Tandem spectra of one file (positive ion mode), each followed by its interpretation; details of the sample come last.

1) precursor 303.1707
303.1700(99) precursor
285.1597(6) C17H21N2O2+ loss of H2O
267.1486(4)
249.1850(10)
244.1528(20)
243.1493(100) C15H19N2O+ loss of C2H4O2
230.1418(5)
228.1257(4)
180.1022(17) C10H14NO2+ loss of C7H9NO
166.0864(15) C9H12NO2+ loss of C8H11NO
148.0757(4)
138.0915(4)
124.0759(7) C7H10NO+ loss of C10H13NO2
123.0442(7) C7H7O2+ loss of C10H16N2O
121.1014(4) C9H13+ loss of C8H10N2O3
112.0758(7) C6H10NO+ loss of C11H13NO2
90.9765(4)
86.0965(5) C5H12N+
Which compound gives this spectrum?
The ion is C17H23N2O3+. Possibly formed in the source. RT = 239 s

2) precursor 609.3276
303.1724(10)
302.1583(25)
301.1548(100) C17H21N2O3+
293.1862(28) C16H25N2O3+
291.1708(11) C16H23N2O3+
287.1388(8) C16H19N2O3+
275.1754(14) C16H23N2O2+
273.1598(9) C16H21N2O2+
180.1023(32) C10H14NO2+
168.1021(67) C9H14NO2+
166.0865(47) C9H12NO2+
150.0916(22) C9H12NO+
148.0759(12) C9H10NO+
133.0862(6)
126.0917(6) C7H12NO+
108.0809(12) C7H10N+
89.0598(13)
73.0287(7) C3H5O2+
Best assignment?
Ion C33H45N4O7+, likely [M+H]+ of C33H44N4O7; structure open. RT = 239 s

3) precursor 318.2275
283.1904(14) C16H27O4+ loss of H2O + NH3
265.1798(24) C16H25O3+ loss of 2 H2O + NH3
247.1694(7) C16H23O2+ loss of H9NO3
238.1882(18)
237.1849(100) C15H25O2+ loss of CH7NO3
220.1778(9)
219.1744(47) C15H23O+ loss of CH9NO4
202.1675(7)
201.1642(46) C15H21+ loss of CH11NO5
139.0757(9) C8H11O2+ loss of C8H21NO3
137.0964(8) C9H13O+ loss of C7H19NO4
135.1171(13) C10H15+ loss of C6H17NO5
123.1170(9) C9H15+ loss of C7H17NO5
121.1014(10) C9H13+ loss of C7H19NO5
109.1013(20) C8H13+
95.0855(22) C7H11+
81.0700(23) C6H9+
67.0546(8) C5H7+
Annotation?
The ion is C16H32NO5+. RT = 242 s

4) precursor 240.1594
240.1594(29) precursor
195.1211(3)
194.1180(23) C11H16NO2+ loss of C2H6O
180.1385(4)
167.1261(10)
166.1228(100) C10H16NO+ loss of C3H6O2
138.1281(3)
69.0702(1)
Identity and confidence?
Ion C13H22NO3+, likely [M+H]+ of C13H21NO3; structure open. RT = 243 s.
Ranked candidates for C13H21NO3 [M+H]+: ethyl 2-(3-oxo-2-azaspiro[4.5]decan-2-yl)acetate, CCOC(=O)CN1CC2(CCCCC2)CC1=O, p=11% | something else, p=89%

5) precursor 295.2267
295.2268(100) precursor
278.2197(19)
277.2162(91) C18H29O2+ loss of H2O
151.1119(31) C10H15O+ loss of C8H16O2
135.1172(19) C10H15+ loss of C8H16O3
123.0808(19) C8H11O+ loss of C10H20O2
121.1014(19) C9H13+ loss of C9H18O3
109.1014(23) C8H13+ loss of C10H18O3
107.0856(26) C8H11+ loss of C10H20O3
99.0805(22) C6H11O+ loss of C12H20O2
95.0856(37) C7H11+
93.0700(26) C7H9+
91.0542(22) C7H7+
90.9767(31)
81.0701(33) C6H9+
71.0859(34) C5H11+
69.0702(20) C5H9+
67.0546(33) C5H7+
What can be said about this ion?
The ion is C18H31O3+. RT = 244 s

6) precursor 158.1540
158.1540(100) precursor
135.9457(1)
131.9746(1)
128.9510(2)
125.0028(11)
116.1071(2) C6H14NO+ loss of C3H6
113.9639(2)
112.0759(1)
106.9920(9)
103.0947(2)
102.0914(36) C5H12NO+ loss of C4H8
98.0965(2) C6H12N+ loss of C3H8O
97.0076(4)
90.9767(2)
78.9972(2)
72.0811(3) C4H10N+ loss of C5H10O
57.0704(9) C4H9+ loss of C5H11NO
55.9349(1)
Annotation?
The ion is C9H20NO+. RT = 245 s

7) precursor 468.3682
433.3322(18) C27H45O4+ loss of H2O + NH3
416.3230(14)
415.3206(35) C27H43O3+ loss of 2 H2O + NH3
398.3132(26)
397.3103(79) C27H41O2+ loss of H9NO3
380.3031(34)
379.2997(100) C27H39O+ loss of H11NO4
361.2886(25)
297.2214(43)
279.2104(19)
253.1951(19) C19H25+
251.1793(24) C19H23+
171.1171(23) C13H15+
169.1012(19) C13H13+
145.1015(38) C11H13+
109.1013(36) C8H13+
95.0856(15) C7H11+
81.0700(19) C6H9+
Annotation?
Ion C27H50NO5+, likely [M+NH4]+ of C27H46O5; structure open. Class: Steroids and steroid derivatives. RT = 245 s

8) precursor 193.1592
193.1592(100) precursor
175.1484(98) C13H19+ loss of H2O
170.9733(23)
154.1227(94)
149.1328(30) C11H17+ loss of C2H4O
135.1171(86) C10H15+ loss of C3H6O
135.0444(44)
133.1016(34) C10H13+ loss of C3H8O
121.1014(21) C9H13+ loss of C4H8O
119.0857(39) C9H11+ loss of C4H10O
119.0494(30)
109.1013(28) C8H13+ loss of C5H8O
107.0856(31) C8H11+ loss of C5H10O
95.0856(52) C7H11+ loss of C6H10O
93.0700(33) C7H9+ loss of C6H12O
89.0597(34)
81.0700(51) C6H9+ loss of C7H12O
67.0546(29) C5H7+ loss of C8H14O
What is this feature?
The ion is C13H21O+. Class: Prenol lipids. Possibly formed in the source. RT = 246 s

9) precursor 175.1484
175.1484(100) precursor
166.0292(8)
148.0187(8)
147.1172(22) C11H15+ loss of C2H4
134.1052(5)
133.1016(47) C10H13+ loss of C3H6
125.0028(18)
119.0857(31) C9H11+ loss of C4H8
107.0857(9) C8H11+ loss of C5H8
106.9921(10)
105.0700(20) C8H9+ loss of C5H10
95.0856(14) C7H11+ loss of C6H8
93.0699(13) C7H9+ loss of C6H10
91.8892(7)
91.0542(21) C7H7+ loss of C6H12
81.0701(19) C6H9+ loss of C7H10
81.0336(7)
79.0545(11) C6H7+ loss of C7H12
What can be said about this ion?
The ion is C13H19+. Possibly formed in the source. RT = 247 s

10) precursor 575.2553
466.2024(6)
441.2265(28)
440.2232(88)
422.2126(12)
381.1690(4)
380.1657(15)
362.1552(10)
318.1653(6) C22H21FN+
294.1654(8) C20H21FN+
293.1529(9)
292.1496(42) C20H19FN+
277.1219(7)
276.1183(31) C19H15FN+
251.1060(17)
250.1026(100) C17H13FN+
249.0948(6)
238.1026(8) C16H13FN+
108.0445(13) C6H6NO+
Annotation?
Level 3: C33H35FN2O6 | [M+H]+ | para-Hydroxyatorvastatin or isomer | CC(C)c1c(C(=O)Nc2ccc(O)cc2)c(-c2ccccc2)c(-c2ccc(F)cc2)n1CCC(O)CC(O)CC(=O)O Alternative with the same formula: ortho-Hydroxyatorvastatin (CC(C)c1c(C(=O)Nc2ccccc2O)c(-c2ccccc2)c(-c2ccc(F)cc2)n1CCC(O)CC(O)CC(=O)O). RT = 248 s

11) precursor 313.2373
295.2274(91) C18H31O3+ loss of H2O
277.2162(39) C18H29O2+ loss of 2 H2O
141.1276(45)
121.1014(39) C9H13+ loss of C9H20O4
113.0963(100) C7H13O+
109.1014(52) C8H13+
97.1013(37) C7H13+
95.0855(66) C7H11+
93.0700(38) C7H9+
85.1013(87) C6H13+
83.0857(33) C6H11+
81.0699(66) C6H9+
81.0336(36)
71.0859(41) C5H11+
71.0494(34) C4H7O+
69.0702(37) C5H9+
67.0546(50) C5H7+
57.0704(35) C4H9+
Which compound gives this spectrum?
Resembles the [M+H-H2O]+ spectrum of FA 18:1;O2 (m/z 297.2424); the precursor differs by +O. Ion formula C18H33O4+. Probably an extra oxygen (hydroxylated or oxidized form); the site is not known. The link is tentative. RT = 249 s

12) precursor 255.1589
255.1593(10) precursor
196.1417(12)
195.1384(100) C12H19O2+ loss of C2H4O2
175.1487(3)
167.1432(9) C11H19O+ loss of C3H4O3
153.0910(3)
151.1482(11) C11H19+ loss of C3H4O4
149.1326(10) C11H17+ loss of C3H6O4
139.0757(14) C8H11O2+ loss of C6H12O2
137.0965(9) C9H13O+ loss of C5H10O3
135.1171(4)
125.0963(3)
123.0806(3)
111.0807(4) C7H11O+ loss of C7H12O3
109.1014(20) C8H13+ loss of C6H10O4
107.0857(3)
95.0857(6) C7H11+ loss of C7H12O4
57.0704(10) C4H9+ loss of C10H14O4
Best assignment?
The ion is C14H23O4+. RT = 253 s

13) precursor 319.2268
302.2196(18)
301.2162(100) C20H29O2+ loss of H2O
283.2058(24) C20H27O+ loss of 2 H2O
256.2637(22)
163.1118(31) C11H15O+ loss of C9H16O2
159.1168(14) C12H15+ loss of C8H16O3
147.1171(16) C11H15+ loss of C9H16O3
145.1014(30) C11H13+ loss of C9H18O3
135.1171(22) C10H15+ loss of C10H16O3
133.1014(26) C10H13+ loss of C10H18O3
121.1012(23) C9H13+ loss of C11H18O3
119.0857(23) C9H11+
109.1013(17) C8H13+
107.0856(35) C8H11+
105.0699(24) C8H9+
95.0856(25) C7H11+
93.0699(22) C7H9+
81.0700(28) C6H9+
What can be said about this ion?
The ion is C20H31O3+. RT = 256 s

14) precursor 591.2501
573.2397(6) C33H34FN2O6+ loss of H2O
439.2104(15)
438.2074(52)
436.1915(9)
422.1393(8) C24H21FNO5+ loss of C9H15NO2
309.1479(23)
308.1445(100)
306.1288(7)
296.1447(14)
294.1288(25)
292.0767(23)
280.1493(8) C19H19FN+
266.0977(10)
254.0978(6) C16H13FNO+
109.0450(25) C7H6F+
107.0493(8) C7H7O+
91.0542(10) C7H7+
79.0544(8) C6H7+
Best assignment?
Ion C33H36FN2O7+, likely [M+H]+ of C33H35FN2O7; structure open. RT = 257 s

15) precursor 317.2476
301.2163(28) C20H29O2+ loss of CH4
301.1800(17)
283.1690(19)
203.1070(24) C13H15O2+ loss of C8H18
165.0911(100) C10H13O2+ loss of C11H20
149.0962(18) C10H13O+ loss of C11H20O
145.1015(14) C11H13+ loss of C10H20O2
133.1015(13) C10H13+ loss of C11H20O2
121.1013(18) C9H13+ loss of C12H20O2
119.0857(14) C9H11+ loss of C12H22O2
109.1012(16) C8H13+
107.0856(18) C8H11+
95.0855(19) C7H11+
93.0698(17) C7H9+
81.0700(21) C6H9+
81.0336(20) C5H5O+
71.0858(14) C5H11+
67.0546(13) C5H7+
What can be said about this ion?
The ion is C21H33O2+. RT = 258 s

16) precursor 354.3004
337.2932(12)
336.2896(51) C21H38NO2+ loss of H2O
278.2478(7) C18H32NO+ loss of C3H8O2
237.2407(19)
236.2373(100) C16H30N+ loss of C5H10O3
177.0549(8)
149.1325(7) C11H17+
135.1171(17) C10H15+
121.1014(16) C9H13+
109.1013(10) C8H13+
107.0857(9) C8H11+
99.0805(10) C6H11O+
95.0855(21) C7H11+
93.0700(10) C7H9+
83.0493(14) C5H7O+
81.0700(24) C6H9+
71.0858(11) C5H11+
67.0546(17) C5H7+
What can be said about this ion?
Ion C21H40NO3+, likely [M+H]+ of C21H39NO3; structure open. RT = 260 s

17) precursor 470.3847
418.3408(20)
417.3363(54) C27H45O3+ loss of 2 H2O + NH3
400.3290(40)
399.3260(100) C27H43O2+ loss of H9NO3
382.3193(26)
381.3147(77) C27H41O+ loss of H11NO4
253.1953(16) C19H25+
213.1644(16) C16H21+
201.1645(14) C15H21+
161.1327(19) C12H17+
159.1167(27) C12H15+
145.1014(34) C11H13+
121.1016(15) C9H13+
109.1013(29) C8H13+
107.0858(18) C8H11+
95.0856(22) C7H11+
81.0702(18) C6H9+
59.0497(19) C3H7O+
Which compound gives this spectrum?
Ion C27H52NO5+, likely [M+NH4]+ of C27H48O5; structure open. RT = 260 s.
Ranked candidates for C27H48O5 [M+NH4]+: 5beta-Bufol, CC(CCCC(C)(O)CO)C1CCC2C3C(O)CC4CC(O)CCC4(C)C3CC(O)C12C, p=14% | 5b-Cholestane-3a,7a,12a,24,25-pentol, CC(CCC(O)C(C)(C)O)C1CCC2C3C(O)CC4CC(O)CCC4(C)C3CC(O)C12C, p=8% | 5b-Cholestane-3a,7a,12a,23R,25-pentol, CC(CC(O)CC(C)(C)O)C1CCC2C3C(O)CC4CC(O)CCC4(C)C3CC(O)C12C, p=5% | 5beta-cholestane-3alpha,7alpha,12alpha,24,26-pentol, CC(CO)C(O)CCC(C)C1CCC2C3C(O)CC4CC(O)CCC4(C)C3CC(O)C12C, p=4% | something else, p=69%

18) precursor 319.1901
301.2166(18)
301.1801(23) C19H25O3+ loss of H2O
283.1700(19) C19H23O2+ loss of 2 H2O
203.1067(27) C13H15O2+ loss of C6H12O2
166.0946(15)
165.0911(100) C10H13O2+ loss of C9H14O2
137.0968(13) C9H13O+ loss of C10H14O3
133.1015(13) C10H13+ loss of C9H14O4
123.0806(12) C8H11O+ loss of C11H16O3
121.1015(13) C9H13+ loss of C10H14O4
119.0860(12) C9H11+
109.1014(16) C8H13+
107.0858(16) C8H11+
105.0701(13) C8H9+
95.0855(28) C7H11+
93.0701(23) C7H9+
81.0699(26) C6H9+
67.0546(12) C5H7+
Identity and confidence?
The ion is C19H27O4+. RT = 261 s

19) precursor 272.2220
255.2146(20)
254.2475(22)
254.2115(100) C15H28NO2+ loss of H2O
236.2009(12) C15H26NO+ loss of 2 H2O
208.2061(22) C14H26N+ loss of CH2O2 + H2O
195.1382(11) C12H19O2+ loss of C3H11NO
191.1798(10) C14H23+ loss of CH7NO3
175.1486(9) C13H19+ loss of C2H11NO3
138.1280(9) C9H16N+ loss of C6H14O3
135.1172(10) C10H15+ loss of C5H15NO3
121.1013(13) C9H13+ loss of C6H17NO3
109.1014(17) C8H13+ loss of C7H17NO3
97.1013(8) C7H13+ loss of C8H17NO3
95.0856(20) C7H11+ loss of C8H19NO3
90.9767(22)
83.0856(11) C6H11+ loss of C9H19NO3
81.0701(15) C6H9+ loss of C9H21NO3
69.0702(10) C5H9+
Which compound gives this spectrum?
Ion C15H30NO3+, likely [M+H]+ of C15H29NO3; structure open. RT = 262 s

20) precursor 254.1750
254.1751(14) precursor
237.1485(5) C14H21O3+ loss of NH3
208.1333(14) C12H18NO2+ loss of C2H6O
195.1386(6) C12H19O2+ loss of C2H5NO
191.1435(4)
181.1418(13)
180.1385(100) C11H18NO+ loss of C3H6O2
137.0966(7) C9H13O+ loss of C5H11NO2
135.1171(4) C10H15+ loss of C4H9NO3
121.1015(7) C9H13+ loss of C5H11NO3
109.1014(7) C8H13+ loss of C6H11NO3
107.0854(6) C8H11+ loss of C6H13NO3
95.0856(10) C7H11+ loss of C7H13NO3
93.0699(6) C7H9+ loss of C7H15NO3
83.0855(6) C6H11+ loss of C8H13NO3
81.0701(9) C6H9+ loss of C8H15NO3
69.0702(9) C5H9+ loss of C9H15NO3
67.0546(4)
Which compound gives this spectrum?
The ion is C14H24NO3+. RT = 262 s

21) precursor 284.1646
284.1644(93) precursor
200.0792(14)
199.0759(91) C13H11O2+ loss of C5H11N
172.0837(8)
171.0806(67) C12H11O+ loss of C6H11NO
157.0651(15) C11H9O+ loss of C7H13NO
153.0700(12) C12H9+ loss of C6H13NO2
151.0992(10) C9H13NO+•
143.0858(8) C11H11+ loss of C7H11NO2
138.0916(8) C8H12NO+ loss of C10H10O
135.1170(5) C10H15+ loss of C8H7NO2
133.0650(8) C9H9O+ loss of C9H13NO
113.0790(7)
112.0758(100) C6H10NO+ loss of C12H12O
95.0855(8) C7H11+ loss of C11H11NO2
86.0965(23) C5H12N+ loss of C13H10O2
84.0809(14) C5H10N+
69.0702(28) C5H9+
What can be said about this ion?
Ion C18H22NO2+, likely [M+H]+ of C18H21NO2; structure open. RT = 264 s.
Ranked candidates for C18H21NO2 [M+H]+: O=C(C=CC=CC=Cc1ccc(O)cc1)N1CCCCC1 (in silico), p=14% | something else, p=86%

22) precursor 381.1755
173.0811(6) C8H13O4+
159.0654(4)
156.0739(9)
155.0704(100) C8H11O3+
141.0550(15) C7H9O3+
127.0757(8) C7H11O2+
127.0393(6) C6H7O3+
125.0600(12) C7H9O2+
113.0598(5) C6H9O2+
111.0442(6) C6H7O2+
109.0286(11) C6H5O2+
99.0441(30) C5H7O2+
97.0649(4) C6H9O+
95.0492(20) C6H7O+
85.0285(14) C4H5O2+
81.0337(8) C5H5O+
75.0443(8) C3H7O2+
71.0495(3)
Which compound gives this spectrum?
The ion is C16H29O10+. RT = 264 s.
Ranked candidates for C16H30O11 [M+H-H2O]+: COCC1OC(OC2C(COC)OC(O)C(OC)C2O)C(OC)C(O)C1O, p=30% | COCC1OC(OC2C(COC)OC(O)C(O)C2OC)C(O)C(OC)C1O, p=12% | something else, p=58%

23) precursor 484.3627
432.3196(8)
431.3164(33) C27H43O4+ loss of 2 H2O + NH3
415.3119(6)
414.3080(39)
413.3051(100) C27H41O3+ loss of H9NO3
366.2640(11) C21H36NO4+ loss of C6H14O2
255.2112(6) C19H27+
241.1951(10) C18H25+
213.1645(6) C16H21+
161.1324(6) C12H17+
159.1167(11) C12H15+
145.1014(10) C11H13+
133.0861(6)
109.1014(7) C8H13+
105.0701(6) C8H9+
101.0598(9) C5H9O2+
95.0856(9) C7H11+
81.0703(6) C6H9+
What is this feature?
Ion C27H50NO6+, likely [M+NH4]+ of C27H46O6; structure open. Class: Steroids and steroid derivatives. RT = 269 s.
Ranked candidates for C27H46O6 [M+NH4]+: CC(CCC(O)C(C)C(=O)O)C1CCC2C3C(O)CC4CC(O)CCC4(C)C3CC(O)C12C, p=13% | CC(CCCC(C)(O)C(=O)O)C1CCC2C3C(O)CC4CC(O)CCC4(C)C3CC(O)C12C, p=11% | CC(CCC(O)C(C)C(=O)O)C1C(O)CC2C3C(O)CC4CC(O)CCC4(C)C3CCC21C, p=3% | something else, p=73%

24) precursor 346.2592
312.2253(8)
311.2218(26) C18H31O4+ loss of H2O + NH3
294.2147(21)
293.2112(100) C18H29O3+ loss of 2 H2O + NH3
276.2042(8)
275.2007(35) C18H27O2+ loss of H9NO3
265.2161(11) C17H29O2+ loss of CH7NO3
257.1903(7) C18H25O+ loss of H11NO4
247.2054(6) C17H27O+ loss of CH9NO4
167.1072(10) C10H15O2+ loss of C8H21NO3
153.0914(9) C9H13O2+ loss of C9H23NO3
147.1173(8) C11H15+ loss of C7H21NO5
133.1016(6) C10H13+
121.1015(10) C9H13+
109.1014(11) C8H13+
95.0856(12) C7H11+
81.0701(13) C6H9+
69.0703(6) C5H9+
Identity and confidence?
Ion C18H36NO5+, likely [M+NH4]+ of C18H32O5; structure open. RT = 270 s

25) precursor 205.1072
173.0813(8) C8H13O4+ loss of CH4O
156.0738(7)
155.0704(64) C8H11O3+ loss of CH6O2
141.0551(11) C7H9O3+ loss of C2H8O2
127.0757(25) C7H11O2+ loss of C2H6O3
125.0600(37) C7H9O2+ loss of C2H8O3
113.0599(10) C6H9O2+ loss of C3H8O3
111.0443(8) C6H7O2+ loss of C3H10O3
99.0441(87) C5H7O2+ loss of C4H10O3
97.0649(10) C6H9O+ loss of C3H8O4
97.0286(8) C5H5O2+ loss of C4H12O3
96.0526(8)
95.0492(100) C6H7O+ loss of C3H10O4
87.0442(9) C4H7O2+ loss of C5H10O3
81.0337(14) C5H5O+ loss of C4H12O4
75.0443(26) C3H7O2+ loss of C6H10O3
71.0495(28) C4H7O+ loss of C5H10O4
67.0547(8) C5H7+ loss of C4H10O5
Which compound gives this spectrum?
The ion is C9H17O5+. RT = 270 s

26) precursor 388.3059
235.1695(25)
217.1587(26)
195.1385(94) C12H19O2+ loss of C9H23NO3
133.1015(29) C10H13+
131.0859(28) C10H11+
121.1015(29) C9H13+
121.0650(44) C8H9O+
119.0858(26) C9H11+
109.1015(28) C8H13+
107.0856(34) C8H11+
95.0855(41) C7H11+
93.0700(49) C7H9+
91.0543(27) C7H7+
81.0701(68) C6H9+
81.0337(100) C5H5O+
79.0545(31) C6H7+
71.0859(24) C5H11+
67.0546(48) C5H7+
Annotation?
Ion C21H42NO5+, likely [M+NH4]+ of C21H38O5; structure open. RT = 271 s

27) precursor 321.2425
321.2422(16) precursor
304.2349(16)
303.2320(68) C20H31O2+ loss of H2O
285.2213(23) C20H29O+ loss of 2 H2O
229.1953(20)
192.1833(20)
191.1799(100) C14H23+ loss of C6H10O3
189.1642(20) C14H21+ loss of C6H12O3
149.1326(15) C11H17+ loss of C9H16O3
139.0758(17) C8H11O2+ loss of C12H22O
135.1173(23) C10H15+ loss of C10H18O3
133.1014(15) C10H13+ loss of C10H20O3
121.1014(50) C9H13+
109.1014(29) C8H13+
107.0857(18) C8H11+
99.0442(17)
95.0856(50) C7H11+
81.0701(41) C6H9+
Annotation?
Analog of Sclareolide (CC1(C)CCCC2(C)C1CCC1(C)OC(=O)CC12); mass difference +70.0419, +C4H6O. Formula C20H32O3, [M+H]+. The scaffold is a hypothesis. RT = 272 s

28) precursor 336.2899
336.2897(100) precursor
278.2480(13) C18H32NO+ loss of C3H6O
236.2373(4) C16H30N+ loss of C5H8O2
135.1171(4) C10H15+
121.1013(4) C9H13+
109.1013(2) C8H13+
107.0857(2) C8H11+
100.0758(8) C5H10NO+
95.0855(6) C7H11+
93.0699(3) C7H9+
85.0648(2) C5H9O+
84.0526(2)
83.0493(29) C5H7O+
81.0701(5) C6H9+
74.0603(3) C3H8NO+
69.0702(2) C5H9+
67.0546(3) C5H7+
60.0448(25) C2H6NO+
Identity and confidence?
The ion is C21H38NO2+. RT = 273 s

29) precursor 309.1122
309.1122(12) precursor
237.1123(2)
226.0944(9)
225.0911(47) C15H13O2+ loss of C4H4O2
209.1172(2)
197.0965(2) C14H13O+ loss of C5H4O3
189.0550(5) C11H9O3+ loss of C8H8O
149.0598(1) C9H9O2+ loss of C10H8O2
148.0477(10)
147.0443(100) C9H7O2+ loss of C10H10O2
145.0650(1) C10H9O+ loss of C9H8O3
132.0529(1)
131.0495(11) C9H7O+ loss of C10H10O3
121.0651(5) C8H9O+ loss of C11H8O3
121.0286(2) C7H5O2+ loss of C12H12O2
119.0494(3) C8H7O+ loss of C11H10O3
107.0493(6) C7H7O+
68.9975(2) C3HO2+
Identity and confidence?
Putatively Bisdemethoxycurcumin (C19H16O4, [M+H]+): O=C(C=Cc1ccc(O)cc1)CC(=O)C=Cc1ccc(O)cc1 Ambiguous: 5-hydroxy-1,7-bis(4-hydroxyphenyl)hepta-1,4,6-trien-3-one (O=C(C=Cc1ccc(O)cc1)C=C(O)C=Cc1ccc(O)cc1) fits too. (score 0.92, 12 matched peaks). RT = 274 s
